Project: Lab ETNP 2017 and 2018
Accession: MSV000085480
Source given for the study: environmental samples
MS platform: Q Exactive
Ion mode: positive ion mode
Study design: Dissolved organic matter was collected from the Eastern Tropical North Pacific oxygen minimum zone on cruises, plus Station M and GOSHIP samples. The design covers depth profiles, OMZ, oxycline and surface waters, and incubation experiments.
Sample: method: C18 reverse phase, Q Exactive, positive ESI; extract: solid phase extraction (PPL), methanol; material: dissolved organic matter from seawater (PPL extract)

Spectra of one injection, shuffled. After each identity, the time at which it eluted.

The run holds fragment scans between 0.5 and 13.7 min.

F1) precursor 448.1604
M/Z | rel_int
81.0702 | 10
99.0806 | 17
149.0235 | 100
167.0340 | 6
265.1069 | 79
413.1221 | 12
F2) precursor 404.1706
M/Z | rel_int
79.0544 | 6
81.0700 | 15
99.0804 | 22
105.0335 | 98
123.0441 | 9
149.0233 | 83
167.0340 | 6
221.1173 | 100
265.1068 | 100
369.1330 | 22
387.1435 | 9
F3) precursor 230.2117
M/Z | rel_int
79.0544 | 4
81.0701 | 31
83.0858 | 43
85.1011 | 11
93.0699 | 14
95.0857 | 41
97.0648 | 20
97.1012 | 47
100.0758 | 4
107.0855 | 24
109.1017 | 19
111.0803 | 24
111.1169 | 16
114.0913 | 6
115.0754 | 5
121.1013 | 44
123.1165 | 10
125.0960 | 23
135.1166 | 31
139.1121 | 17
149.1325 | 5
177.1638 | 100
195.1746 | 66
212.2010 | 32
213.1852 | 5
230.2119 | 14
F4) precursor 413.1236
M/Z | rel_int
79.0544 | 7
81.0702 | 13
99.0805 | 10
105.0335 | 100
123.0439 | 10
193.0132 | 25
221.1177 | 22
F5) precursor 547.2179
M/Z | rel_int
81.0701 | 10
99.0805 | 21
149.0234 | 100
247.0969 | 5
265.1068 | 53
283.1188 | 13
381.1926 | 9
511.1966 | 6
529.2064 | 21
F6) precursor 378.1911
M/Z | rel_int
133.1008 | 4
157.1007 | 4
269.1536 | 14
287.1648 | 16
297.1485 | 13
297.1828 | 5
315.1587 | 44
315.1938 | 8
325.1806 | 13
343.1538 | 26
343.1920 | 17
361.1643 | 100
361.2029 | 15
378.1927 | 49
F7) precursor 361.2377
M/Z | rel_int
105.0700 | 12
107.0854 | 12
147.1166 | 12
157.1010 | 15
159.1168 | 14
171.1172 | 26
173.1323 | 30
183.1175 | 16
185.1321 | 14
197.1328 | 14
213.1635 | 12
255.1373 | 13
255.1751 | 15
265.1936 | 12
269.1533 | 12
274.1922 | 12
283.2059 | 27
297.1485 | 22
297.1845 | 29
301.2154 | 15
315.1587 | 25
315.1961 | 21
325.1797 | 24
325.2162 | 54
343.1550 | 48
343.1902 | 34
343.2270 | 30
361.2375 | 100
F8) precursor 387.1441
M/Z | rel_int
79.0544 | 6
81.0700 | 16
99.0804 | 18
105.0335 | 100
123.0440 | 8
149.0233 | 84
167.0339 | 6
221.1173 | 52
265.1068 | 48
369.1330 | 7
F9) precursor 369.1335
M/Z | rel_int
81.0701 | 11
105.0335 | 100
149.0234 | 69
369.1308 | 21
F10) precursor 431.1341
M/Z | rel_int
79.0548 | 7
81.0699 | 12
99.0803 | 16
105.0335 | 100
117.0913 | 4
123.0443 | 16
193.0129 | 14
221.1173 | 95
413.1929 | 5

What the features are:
F1 (448.1604): Tentative composition C22H26NO9+. Retention time: 453 s.
Peak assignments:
  81.0702 = C6H9+
  99.0806 = C6H11O+
  149.0235 = C8H5O3+
  167.0340 = C8H7O4+
  265.1069 = C14H17O5+ (C8H9NO4 lost)
  413.1221 = C22H21O8+ (H2O + NH3 lost)
F2 (404.1706): Likely formula C21H22O7 ([M+NH4]+, ion C21H26NO7+). Likely class: Benzene and substituted derivatives. Retention time: 538 s.
Peak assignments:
  79.0544 = C6H7+
  81.0700 = C6H9+
  99.0804 = C6H11O+
  105.0335 = C7H5O+
  123.0441 = C7H7O2+
  149.0233 = C8H5O3+
  167.0340 = C8H7O4+
  221.1173 = C13H17O3+ (C8H9NO4 lost)
  265.1068 = C14H17O5+ (C7H9NO2 lost)
  369.1330 = C21H21O6+ (H2O + NH3 lost)
  387.1435 = C21H23O7+ (NH3 lost)
Ranked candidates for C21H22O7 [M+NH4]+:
  0.11 CCC(CO)(COC(=O)c1ccccc1)COC(=O)c1ccc(C(=O)O)cc1 (in silico)
  0.89 something else
F3 (230.2117): Composition C13H28NO2+; not identified further. Likely class: Fatty Acyls. Retention time: 454 s.
Peak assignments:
  79.0544 = C6H7+ (C7H21NO2 lost)
  81.0701 = C6H9+ (C7H19NO2 lost)
  83.0858 = C6H11+ (C7H17NO2 lost)
  85.1011 = C6H13+ (C7H15NO2 lost)
  93.0699 = C7H9+ (C6H19NO2 lost)
  95.0857 = C7H11+ (C6H17NO2 lost)
  97.0648 = C6H9O+ (C7H19NO lost)
  97.1012 = C7H13+ (C6H15NO2 lost)
  100.0758 = C5H10NO+ (C8H18O lost)
  107.0855 = C8H11+ (C5H17NO2 lost)
  109.1017 = C8H13+ (C5H15NO2 lost)
  111.0803 = C7H11O+ (C6H17NO lost)
  111.1169 = C8H15+ (C5H13NO2 lost)
  114.0913 = C6H12NO+ (C7H16O lost)
  115.0754 = C6H11O2+ (C7H17N lost)
  121.1013 = C9H13+ (C4H15NO2 lost)
  123.1165 = C9H15+ (C4H13NO2 lost)
  125.0960 = C8H13O+ (C5H15NO lost)
  135.1166 = C10H15+ (C3H13NO2 lost)
  149.1325 = C11H17+ (C2H11NO2 lost)
  177.1638 = C13H21+ (2 H2O + NH3 lost)
  195.1746 = C13H23O+ (H2O + NH3 lost)
  212.2010 = C13H26NO+ (H2O lost)
  213.1852 = C13H25O2+ (NH3 lost)
  230.2119 = C13H28NO2+ precursor
F4 (413.1236): Composition C22H21O8+; not identified further. Another ion of the same compound would help confirm this. Retention time: 461 s.
Peak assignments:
  79.0544 = C6H7+
  81.0702 = C6H9+
  99.0805 = C6H11O+
  105.0335 = C7H5O+
  123.0439 = C7H7O2+
  193.0132 = C9H5O5+
F5 (547.2179): Composition C28H35O11+; not identified further. Likely class: Benzene and substituted derivatives. Retention time: 481 s.
Peak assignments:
  81.0701 = C6H9+
  99.0805 = C6H11O+
  149.0234 = C8H5O3+
  247.0969 = C14H15O4+
  265.1068 = C14H17O5+
  283.1188 = C14H19O6+
  511.1966 = C28H31O9+ (2 H2O lost)
  529.2064 = C28H33O10+ (H2O lost)
F6 (378.1911): Level 3: related to the [M+NH4]+ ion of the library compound, CC1=CC(=O)CC2C1CCC(C)C21COC(c2ccoc2)C1=O, with +CH2O2 (+46.0055 Da). Ion C20H28NO6+, neutral C20H24O6. The link is tentative. Retention time: 447 s.
Peak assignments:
  269.1536 = C18H21O2+ (C2H7NO4 lost)
  287.1648 = C18H23O3+ (C2H5NO3 lost)
  297.1485 = C19H21O3+ (CH7NO3 lost)
  315.1587 = C19H23O4+ (CH5NO2 lost)
  343.1538 = C20H23O5+ (H2O + NH3 lost)
  361.1643 = C20H25O6+ (NH3 lost)
  378.1927 = C20H28NO6+ precursor
F7 (361.2377): Composition C22H33O4+; not identified further. Retention time: 431 s.
Peak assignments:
  105.0700 = C8H9+
  107.0854 = C8H11+
  147.1166 = C11H15+
  157.1010 = C12H13+
  159.1168 = C12H15+
  171.1172 = C13H15+ (C9H18O4 lost)
  173.1323 = C13H17+ (C9H16O4 lost)
  183.1175 = C14H15+ (C8H18O4 lost)
  185.1321 = C14H17+ (C8H16O4 lost)
  197.1328 = C15H17+ (C7H16O4 lost)
  213.1635 = C16H21+ (C6H12O4 lost)
  255.1751 = C18H23O+ (C4H10O3 lost)
  274.1922 = C18H26O2+•
  283.2059 = C20H27O+ (C2H6O3 lost)
  297.1845 = C20H25O2+ (C2H8O2 lost)
  301.2154 = C20H29O2+ (C2H4O2 lost)
  315.1961 = C20H27O3+ (C2H6O lost)
  325.2162 = C22H29O2+ (2 H2O lost)
  343.2270 = C22H31O3+ (H2O lost)
  361.2375 = C22H33O4+ precursor
F8 (387.1441): Composition C21H23O7+; not identified further. Likely class: Benzene and substituted derivatives. Retention time: 538 s.
Peak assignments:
  79.0544 = C6H7+
  81.0700 = C6H9+
  99.0804 = C6H11O+
  105.0335 = C7H5O+
  123.0440 = C7H7O2+
  149.0233 = C8H5O3+
  167.0339 = C8H7O4+
  221.1173 = C13H17O3+ (C8H6O4 lost)
  265.1068 = C14H17O5+ (C7H6O2 lost)
  369.1330 = C21H21O6+ (H2O lost)
F9 (369.1335): Tentative composition C21H21O6+. Likely class: Benzene and substituted derivatives. Retention time: 539 s.
Peak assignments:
  81.0701 = C6H9+
  105.0335 = C7H5O+
  149.0234 = C8H5O3+
  369.1308 = C21H21O6+ precursor
F10 (431.1341): Likely formula C22H22O9 ([M+H]+, ion C22H23O9+). Likely class: Benzene and substituted derivatives. Retention time: 440 s.
Peak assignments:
  79.0548 = C6H7+
  81.0699 = C6H9+
  99.0803 = C6H11O+
  105.0335 = C7H5O+
  117.0913 = C6H13O2+
  123.0443 = C7H7O2+
  193.0129 = C9H5O5+
  221.1173 = C13H17O3+
